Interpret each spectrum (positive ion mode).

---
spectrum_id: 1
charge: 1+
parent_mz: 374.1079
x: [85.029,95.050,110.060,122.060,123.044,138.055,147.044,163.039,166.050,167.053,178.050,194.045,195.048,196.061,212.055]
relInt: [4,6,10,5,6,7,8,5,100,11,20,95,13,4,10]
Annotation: Tentative: DIMBOA + O-Hex (C15H19NO10, [M+H]+), OCC1OC(OC2Oc3cc(OC)ccc3N(O)C2=O)C(O)C(O)C1O, or a close isomer. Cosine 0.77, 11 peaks. Eluted at 97 s.
Peaks:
- m/z 85.029 C4H5O2+
- m/z 95.050 C6H7O+
- m/z 110.060 C6H8NO+
- m/z 122.060 C7H8NO+
- m/z 138.055 C7H8NO2+
- m/z 166.050 C8H8NO3+
- m/z 178.050 C9H8NO3+
- m/z 194.045 C9H8NO4+
- m/z 196.061 C9H10NO4+
- m/z 212.055 C9H10NO5+

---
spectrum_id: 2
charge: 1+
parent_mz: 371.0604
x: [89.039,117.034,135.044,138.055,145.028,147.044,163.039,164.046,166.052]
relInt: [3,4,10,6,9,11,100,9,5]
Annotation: Ion C15H15O11+, likely [M+H]+ of C15H14O11; structure open. Eluted at 98 s.
Peaks:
- m/z 135.044 C8H7O2+
- m/z 145.028 C9H5O2+
- m/z 147.044 C9H7O2+
- m/z 163.039 C9H7O3+
Candidates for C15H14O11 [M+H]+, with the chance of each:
- 0.17 2-O-Caffeoylhydroxycitric acid, O=C(O)CC(O)(C(=O)O)C(OC(=O)C=Cc1ccc(O)c(O)c1)C(=O)O
- 0.83 not listed

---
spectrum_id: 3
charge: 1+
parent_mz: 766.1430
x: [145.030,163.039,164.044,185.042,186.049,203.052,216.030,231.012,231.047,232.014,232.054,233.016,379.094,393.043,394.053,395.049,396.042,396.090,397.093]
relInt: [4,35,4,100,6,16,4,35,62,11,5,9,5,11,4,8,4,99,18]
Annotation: No annotation. Eluted at 101 s.

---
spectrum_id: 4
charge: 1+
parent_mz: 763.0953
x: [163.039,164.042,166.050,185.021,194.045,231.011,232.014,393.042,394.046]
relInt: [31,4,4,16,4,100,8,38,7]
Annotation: Ion formula C30H28NaO22+; adduct and structure open. Eluted at 101 s.
Peaks:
- m/z 163.039 C9H7O3+
- m/z 185.021 C9H6NaO3+
- m/z 231.011 C6H8NaO8+
- m/z 393.042 C15H14NaO11+
Candidates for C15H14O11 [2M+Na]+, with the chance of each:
- 0.30 2-O-Caffeoylhydroxycitric acid, O=C(O)CC(O)(C(=O)O)C(OC(=O)C=Cc1ccc(O)c(O)c1)C(=O)O
- 0.70 not listed

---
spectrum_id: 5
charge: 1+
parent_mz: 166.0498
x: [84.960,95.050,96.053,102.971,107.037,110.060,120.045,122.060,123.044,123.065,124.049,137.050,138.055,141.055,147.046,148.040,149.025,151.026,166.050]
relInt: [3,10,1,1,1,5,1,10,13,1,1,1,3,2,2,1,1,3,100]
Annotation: [M+H]+ of C8H7NO3. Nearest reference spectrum Coixol, COc1ccc2[nH]c(=O)oc2c1; the fit is partial, so an isomer is as likely. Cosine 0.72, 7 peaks. Eluted at 102 s.
Peaks:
- m/z 95.050 C6H7O+ (loss of C2HNO2)
- m/z 110.060 C6H8NO+ (loss of C2O2)
- m/z 122.060 C7H8NO+ (loss of CO2)
- m/z 123.044 C7H7O2+ (loss of HNCO)
- m/z 138.055 C7H8NO2+ (loss of CO)
- m/z 151.026 C7H5NO3+•
- m/z 166.050 C8H8NO3+ precursor

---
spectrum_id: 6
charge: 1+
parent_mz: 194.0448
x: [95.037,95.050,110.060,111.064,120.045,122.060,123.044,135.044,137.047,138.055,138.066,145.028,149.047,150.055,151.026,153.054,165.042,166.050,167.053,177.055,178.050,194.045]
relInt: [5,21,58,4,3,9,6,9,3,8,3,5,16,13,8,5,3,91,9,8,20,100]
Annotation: Ion formula C9H8NO4+; adduct and structure open. Eluted at 102 s.
Peaks:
- m/z 95.050 C6H7O+ (loss of C3HNO3)
- m/z 110.060 C6H8NO+ (loss of C3O3)
- m/z 122.060 C7H8NO+ (loss of C2O3)
- m/z 123.044 C7H7O2+ (loss of C2HNO2)
- m/z 135.044 C8H7O2+ (loss of CHNO2)
- m/z 138.055 C7H8NO2+ (loss of C2O2)
- m/z 149.047 C8H7NO2+•
- m/z 150.055 C8H8NO2+ (loss of CO2)
- m/z 166.050 C8H8NO3+ (loss of CO)
- m/z 194.045 C9H8NO4+ precursor

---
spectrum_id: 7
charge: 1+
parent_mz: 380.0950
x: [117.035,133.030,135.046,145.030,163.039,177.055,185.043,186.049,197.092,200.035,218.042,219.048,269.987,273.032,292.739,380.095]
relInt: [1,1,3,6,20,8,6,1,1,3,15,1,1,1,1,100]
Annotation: Ion C15H19NNaO9+, likely [M+Na]+ of C15H19NO9; structure open. Eluted at 108 s.
Peaks:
- m/z 117.035 C8H5O+
- m/z 163.039 C9H7O3+
- m/z 177.055 C10H9O3+
- m/z 185.043 C6H10NaO5+
- m/z 200.035 C11H6NO3+
- m/z 218.042 C9H9NNaO4+
- m/z 380.095 C15H19NNaO9+ precursor
Candidates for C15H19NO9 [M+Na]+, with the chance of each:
- 0.10 HMBOA + O-Hex, COc1ccc2c(c1)OC(OC1OC(CO)C(O)C(O)C1O)C(=O)N2
- 0.04 cyclo-dopa 5-O-glucoside, O=C(O)C1Cc2cc(OC3OC(CO)C(O)C(O)C3O)c(O)cc2N1
- 0.03 O=C(C=Cc1ccc(O)c(O)c1)NOC1OC(CO)C(O)C(O)C1O (in silico)
- 0.83 not listed

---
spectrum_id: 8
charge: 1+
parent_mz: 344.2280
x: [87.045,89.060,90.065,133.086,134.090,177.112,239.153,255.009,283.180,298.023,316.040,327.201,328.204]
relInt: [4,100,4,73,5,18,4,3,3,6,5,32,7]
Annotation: heptaethylene glycol, OCCOCCOCCOCCOCCOCCOCCO; C14H30O8, [M+NH4]+. No standard was run. Eluted at 110 s.
Peaks:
- m/z 89.060 C4H9O2+ (*CCOCCO)
- m/z 133.086 C6H13O3+ (*CCOCCOCCO)
- m/z 177.112 C8H17O4+ (*CCOCCOCCOCCO)
- m/z 327.201 C14H31O8+ (loss of NH3)
Candidates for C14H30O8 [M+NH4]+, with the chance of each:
- 0.96 heptaethylene glycol, OCCOCCOCCOCCOCCOCCOCCO
- 0.04 not listed

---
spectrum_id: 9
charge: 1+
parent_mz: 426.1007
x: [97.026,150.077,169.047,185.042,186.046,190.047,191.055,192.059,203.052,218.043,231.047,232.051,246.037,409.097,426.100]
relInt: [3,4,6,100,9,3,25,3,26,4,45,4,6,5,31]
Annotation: Ion C16H21NNaO11+, likely [M+Na]+ of C16H21NO11; structure open. Eluted at 118 s.
Peaks:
- m/z 150.077 C5H12NO4+
- m/z 169.047 C6H10NaO4+
- m/z 185.042 C6H10NaO5+
- m/z 191.055 C7H11O6+
- m/z 203.052 C6H12NaO6+
- m/z 231.047 C7H12NaO7+
- m/z 246.037 C10H9NNaO5+
- m/z 426.100 C16H21NNaO11+ precursor
Candidates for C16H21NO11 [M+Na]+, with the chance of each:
- 0.46 COc1ccc2c(c1OC)OC(OC1OC(CO)C(O)C(O)C1O)C(=O)N2O
- 0.05 COc1ccc2c(c1)OC(O)(C1(O)C(O)OC(CO)C(O)C1O)C(=O)N2OC
- 0.04 COc1cc2c(cc1OC)N(O)C(=O)C(OC1OC(CO)C(O)C(O)C1O)O2 (in silico)
- 0.04 COc1c(CO)ccc2c1OC(OC1OC(CO)C(O)C(O)C1O)C(=O)N2O
- 0.41 not listed

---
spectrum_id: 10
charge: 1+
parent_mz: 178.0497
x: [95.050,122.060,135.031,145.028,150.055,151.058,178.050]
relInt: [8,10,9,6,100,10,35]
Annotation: Ion formula C9H8NO3+; adduct and structure open. Eluted at 119 s.
Peaks:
- m/z 95.050 C6H7O+ (loss of C3HNO2)
- m/z 122.060 C7H8NO+ (loss of C2O2)
- m/z 150.055 C8H8NO2+ (loss of CO)
- m/z 178.050 C9H8NO3+ precursor

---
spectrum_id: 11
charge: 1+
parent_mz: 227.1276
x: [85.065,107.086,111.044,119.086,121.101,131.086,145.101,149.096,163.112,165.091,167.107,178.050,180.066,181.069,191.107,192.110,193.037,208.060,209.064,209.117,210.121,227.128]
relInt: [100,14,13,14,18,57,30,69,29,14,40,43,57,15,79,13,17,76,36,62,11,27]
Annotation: Ion formula C12H19O4+; adduct and structure open. Eluted at 121 s.
Peaks:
- m/z 85.065 C5H9O+
- m/z 107.086 C8H11+
- m/z 111.044 C6H7O2+
- m/z 119.086 C9H11+
- m/z 121.101 C9H13+
- m/z 131.086 C10H11+ (loss of C2H8O4)
- m/z 145.101 C11H13+ (loss of CH6O4)
- m/z 149.096 C10H13O+ (loss of C2H6O3)
- m/z 163.112 C11H15O+ (loss of CH2O2 + H2O)
- m/z 165.091 C10H13O2+ (loss of C2H6O2)
- m/z 167.107 C10H15O2+ (loss of C2H4O2)
- m/z 191.107 C12H15O2+ (loss of 2 H2O)
- m/z 209.117 C12H17O3+ (loss of H2O)
- m/z 227.128 C12H19O4+ precursor

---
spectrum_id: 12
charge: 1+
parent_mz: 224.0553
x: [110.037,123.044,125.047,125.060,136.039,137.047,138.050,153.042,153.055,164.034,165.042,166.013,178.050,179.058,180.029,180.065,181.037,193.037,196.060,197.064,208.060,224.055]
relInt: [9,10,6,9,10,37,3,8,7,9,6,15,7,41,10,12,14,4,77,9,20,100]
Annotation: Ion formula C10H10NO5+; adduct and structure open. Eluted at 121 s.
Peaks:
- m/z 110.037 C6H6O2+•
- m/z 123.044 C7H7O2+
- m/z 125.060 C7H9O2+ (loss of C3HNO3)
- m/z 136.039 C7H6NO2+ (loss of C3H4O3)
- m/z 137.047 C7H7NO2+•
- m/z 153.042 C7H7NO3+•
- m/z 153.055 C8H9O3+ (loss of C2HNO2)
- m/z 164.034 C8H6NO3+ (loss of C2H4O2)
- m/z 166.013 C7H4NO4+ (loss of C3H6O)
- m/z 178.050 C9H8NO3+ (loss of CH2O2)
- m/z 179.058 C9H9NO3+•
- m/z 180.029 C8H6NO4+ (loss of C2H4O)
- m/z 181.037 C8H7NO4+•
- m/z 196.060 C9H10NO4+ (loss of CO)
- m/z 224.055 C10H10NO5+ precursor

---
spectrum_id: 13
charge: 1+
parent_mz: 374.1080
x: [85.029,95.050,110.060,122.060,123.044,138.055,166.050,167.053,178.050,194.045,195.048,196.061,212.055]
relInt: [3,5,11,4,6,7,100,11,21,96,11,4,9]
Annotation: Formula C15H19NO10, ion [M+H]+. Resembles DIMBOA + O-Hex (COc1ccc2c(c1)OC(OC1OC(CO)C(O)C(O)C1O)C(=O)N2O) but not peak for peak; possibly an isomer. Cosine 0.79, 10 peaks. Eluted at 121 s.
Peaks:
- m/z 85.029 C4H5O2+
- m/z 95.050 C6H7O+
- m/z 110.060 C6H8NO+
- m/z 122.060 C7H8NO+
- m/z 138.055 C7H8NO2+
- m/z 166.050 C8H8NO3+
- m/z 178.050 C9H8NO3+
- m/z 194.045 C9H8NO4+
- m/z 196.061 C9H10NO4+
- m/z 212.055 C9H10NO5+

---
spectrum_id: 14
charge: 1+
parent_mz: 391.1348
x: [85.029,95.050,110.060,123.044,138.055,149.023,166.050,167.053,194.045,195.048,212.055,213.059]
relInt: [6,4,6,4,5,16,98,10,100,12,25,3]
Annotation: DIMBOA + O-Hex, COc1ccc2c(c1)OC(OC1OC(CO)C(O)C(O)C1O)C(=O)N2O or a close isomer (C15H19NO10, [M+NH4]+). Eluted at 121 s.
Peaks:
- m/z 85.029 C4H5O2+
- m/z 110.060 C6H8NO+
- m/z 123.044 C7H7O2+
- m/z 138.055 C7H8NO2+
- m/z 149.023 C8H5O3+
- m/z 166.050 C8H8NO3+
- m/z 194.045 C9H8NO4+
- m/z 212.055 C9H10NO5+
Candidates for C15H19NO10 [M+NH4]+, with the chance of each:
- 0.90 DIMBOA + O-Hex, COc1ccc2c(c1)OC(OC1OC(CO)C(O)C(O)C1O)C(=O)N2O
- 0.10 not listed

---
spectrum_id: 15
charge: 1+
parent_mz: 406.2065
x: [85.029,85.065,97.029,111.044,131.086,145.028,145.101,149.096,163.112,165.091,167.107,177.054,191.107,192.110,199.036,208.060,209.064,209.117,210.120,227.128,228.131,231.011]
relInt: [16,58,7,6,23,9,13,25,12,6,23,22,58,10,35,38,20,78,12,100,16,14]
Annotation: Ion formula C18H32NO9+; adduct and structure open. Eluted at 121 s.
Peaks:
- m/z 85.029 C4H5O2+
- m/z 85.065 C5H9O+
- m/z 97.029 C5H5O2+
- m/z 111.044 C6H7O2+
- m/z 131.086 C10H11+
- m/z 145.028 C9H5O2+
- m/z 145.101 C11H13+
- m/z 149.096 C10H13O+
- m/z 163.112 C11H15O+
- m/z 165.091 C10H13O2+
- m/z 167.107 C10H15O2+
- m/z 177.054 C10H9O3+
- m/z 191.107 C12H15O2+
- m/z 208.060 C10H10NO4+
- m/z 209.117 C12H17O3+
- m/z 227.128 C12H19O4+

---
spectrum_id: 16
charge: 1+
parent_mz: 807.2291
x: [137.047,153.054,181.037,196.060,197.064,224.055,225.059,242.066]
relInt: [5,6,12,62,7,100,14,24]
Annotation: Ion formula C32H43N2O22+; adduct and structure open. Eluted at 123 s.
Peaks:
- m/z 153.054 C8H9O3+
- m/z 181.037 C8H7NO4+•
- m/z 196.060 C9H10NO4+
- m/z 224.055 C10H10NO5+
- m/z 242.066 C10H12NO6+
Candidates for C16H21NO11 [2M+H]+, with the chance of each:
- 0.30 COc1ccc2c(c1OC)OC(OC1OC(CO)C(O)C(O)C1O)C(=O)N2O
- 0.70 not listed

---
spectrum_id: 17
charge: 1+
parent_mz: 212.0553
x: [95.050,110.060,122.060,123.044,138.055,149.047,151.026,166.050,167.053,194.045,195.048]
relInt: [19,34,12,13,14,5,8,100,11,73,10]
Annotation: Ion formula C9H10NO5+; adduct and structure open. Eluted at 124 s.
Peaks:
- m/z 95.050 C6H7O+
- m/z 110.060 C6H8NO+
- m/z 122.060 C7H8NO+ (loss of C2H2O4)
- m/z 123.044 C7H7O2+ (loss of C2H3NO3)
- m/z 138.055 C7H8NO2+ (loss of C2H2O3)
- m/z 166.050 C8H8NO3+ (loss of CH2O2)
- m/z 194.045 C9H8NO4+ (loss of H2O)

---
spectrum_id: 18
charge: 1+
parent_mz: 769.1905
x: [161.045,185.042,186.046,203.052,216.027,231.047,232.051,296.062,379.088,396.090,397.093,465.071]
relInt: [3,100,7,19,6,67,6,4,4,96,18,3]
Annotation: Ion formula C30H38N2NaO20+; adduct and structure open. Eluted at 124 s.
Peaks:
- m/z 185.042 C6H10NaO5+
- m/z 216.027 C9H7NNaO4+
- m/z 396.090 C15H19NNaO10+

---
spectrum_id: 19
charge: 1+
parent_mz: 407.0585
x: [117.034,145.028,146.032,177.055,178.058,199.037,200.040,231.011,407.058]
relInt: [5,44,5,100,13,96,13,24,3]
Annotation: Ion C16H16NaO11+, likely [M+Na]+ of C16H16O11; structure open. Eluted at 127 s.
Peaks:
- m/z 117.034 C8H5O+
- m/z 145.028 C9H5O2+
- m/z 177.055 C10H9O3+
- m/z 199.037 C10H8NaO3+
- m/z 231.011 C6H8NaO8+
- m/z 407.058 C16H16NaO11+ precursor
Candidates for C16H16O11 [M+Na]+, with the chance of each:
- 0.45 2-Feruloylhydroxycitric acid, COc1cc(C=CC(=O)OC(C(=O)O)C(O)(CC(=O)O)C(=O)O)ccc1O
- 0.55 not listed

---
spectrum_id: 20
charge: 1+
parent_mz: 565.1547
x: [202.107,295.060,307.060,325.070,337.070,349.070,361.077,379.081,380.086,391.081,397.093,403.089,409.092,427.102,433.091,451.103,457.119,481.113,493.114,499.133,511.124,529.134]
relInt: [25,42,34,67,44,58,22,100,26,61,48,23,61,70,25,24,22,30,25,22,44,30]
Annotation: C26H28O14, seen as [M+H]+. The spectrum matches Isoschaftoside, O=c1cc(-c2ccc(O)cc2)oc2c(C3OC(CO)C(O)C(O)C3O)c(O)c(C3OCC(O)C(O)C3O)c(O)c12 (MSI level 2). Eluted at 129 s.
Peaks:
- m/z 295.060 C17H11O5+
- m/z 307.060 C18H11O5+
- m/z 325.070 C18H13O6+
- m/z 397.093 C21H17O8+
- m/z 427.102 C22H19O9+
- m/z 433.091 C24H17O8+
- m/z 451.103 C24H19O9+
- m/z 481.113 C25H21O10+ (loss of CH8O4)
- m/z 493.114 C26H21O10+ (loss of H8O4)
- m/z 511.124 C26H23O11+ (loss of 3 H2O)
- m/z 529.134 C26H25O12+ (loss of 2 H2O)

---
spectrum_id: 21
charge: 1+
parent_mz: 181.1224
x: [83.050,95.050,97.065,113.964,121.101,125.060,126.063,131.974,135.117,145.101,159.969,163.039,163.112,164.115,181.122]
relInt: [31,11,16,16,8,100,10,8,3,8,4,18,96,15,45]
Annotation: Ion formula C11H17O2+; adduct and structure open. Eluted at 133 s.
Peaks:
- m/z 83.050 C5H7O+ (loss of C6H10O)
- m/z 95.050 C6H7O+ (loss of C5H10O)
- m/z 97.065 C6H9O+ (loss of C5H8O)
- m/z 121.101 C9H13+ (loss of C2H4O2)
- m/z 125.060 C7H9O2+ (loss of C4H8)
- m/z 145.101 C11H13+ (loss of 2 H2O)
- m/z 163.112 C11H15O+ (loss of H2O)
- m/z 181.122 C11H17O2+ precursor

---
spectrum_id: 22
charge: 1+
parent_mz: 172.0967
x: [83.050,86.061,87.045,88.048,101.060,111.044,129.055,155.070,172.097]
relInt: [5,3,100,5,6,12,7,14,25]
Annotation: Ion formula C8H14NO3+; adduct and structure open. Eluted at 134 s.
Peaks:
- m/z 83.050 C5H7O+ (loss of C3H7NO2)
- m/z 87.045 C4H7O2+ (loss of C4H7NO)
- m/z 101.060 C5H9O2+ (loss of C3H5NO)
- m/z 111.044 C6H7O2+ (loss of C2H7NO)
- m/z 129.055 C6H9O3+ (loss of C2H5N)
- m/z 155.070 C8H11O3+ (loss of NH3)
- m/z 172.097 C8H14NO3+ precursor

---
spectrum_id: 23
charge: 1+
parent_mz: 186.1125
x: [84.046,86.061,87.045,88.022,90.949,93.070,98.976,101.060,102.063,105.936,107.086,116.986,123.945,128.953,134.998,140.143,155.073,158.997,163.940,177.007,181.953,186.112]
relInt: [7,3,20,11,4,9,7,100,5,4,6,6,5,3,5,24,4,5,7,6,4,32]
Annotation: Ion formula C9H16NO3+; adduct and structure open. Eluted at 137 s.
Peaks:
- m/z 87.045 C4H7O2+ (loss of C5H9NO)
- m/z 93.070 C7H9+ (loss of C2H7NO3)
- m/z 101.060 C5H9O2+ (loss of C4H7NO)
- m/z 107.086 C8H11+ (loss of CH5NO3)
- m/z 186.112 C9H16NO3+ precursor

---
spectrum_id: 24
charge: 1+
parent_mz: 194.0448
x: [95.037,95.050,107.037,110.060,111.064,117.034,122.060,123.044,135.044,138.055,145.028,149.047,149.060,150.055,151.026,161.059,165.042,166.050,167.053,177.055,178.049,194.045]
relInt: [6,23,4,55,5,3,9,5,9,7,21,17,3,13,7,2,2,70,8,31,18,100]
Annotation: Ion formula C9H8NO4+; adduct and structure open. Eluted at 138 s.
Peaks:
- m/z 95.050 C6H7O+ (loss of C3HNO3)
- m/z 110.060 C6H8NO+ (loss of C3O3)
- m/z 122.060 C7H8NO+ (loss of C2O3)
- m/z 123.044 C7H7O2+ (loss of C2HNO2)
- m/z 135.044 C8H7O2+ (loss of CHNO2)
- m/z 138.055 C7H8NO2+ (loss of C2O2)
- m/z 149.047 C8H7NO2+•
- m/z 150.055 C8H8NO2+ (loss of CO2)
- m/z 151.026 C7H5NO3+•
- m/z 166.050 C8H8NO3+ (loss of CO)
- m/z 194.045 C9H8NO4+ precursor
Candidates, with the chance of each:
- 0.30 DIMBOA, COc1ccc2c(c1)OC(O)C(=O)N2O as [M+H-H2O]+
- 0.03 6-methoxy-2-oxo-1,3-benzoxazole-3-carbaldehyde, COc1ccc2c(c1)oc(=O)n2C=O as [M+H]+
- 0.67 not listed

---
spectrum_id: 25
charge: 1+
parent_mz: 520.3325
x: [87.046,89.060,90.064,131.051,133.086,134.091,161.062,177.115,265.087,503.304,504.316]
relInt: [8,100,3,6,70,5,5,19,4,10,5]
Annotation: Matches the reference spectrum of undecaethylene glycol. Formula C22H46O12, ion [M+NH4]+, structure OCCOCCOCCOCCOCCOCCOCCOCCOCCOCCOCCO. Eluted at 139 s.
Peaks:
- m/z 89.060 C4H9O2+ (*CCOCCO)
- m/z 133.086 C6H13O3+ (*CCOCCOCCO)
- m/z 177.115 C11H15NO+•

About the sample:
Organism: Zea mays
Acquired on: Q-Exactive
Health: infected
Method: Q-Exactive LC-MS/MS
Data set: 3D-Maize I
MassIVE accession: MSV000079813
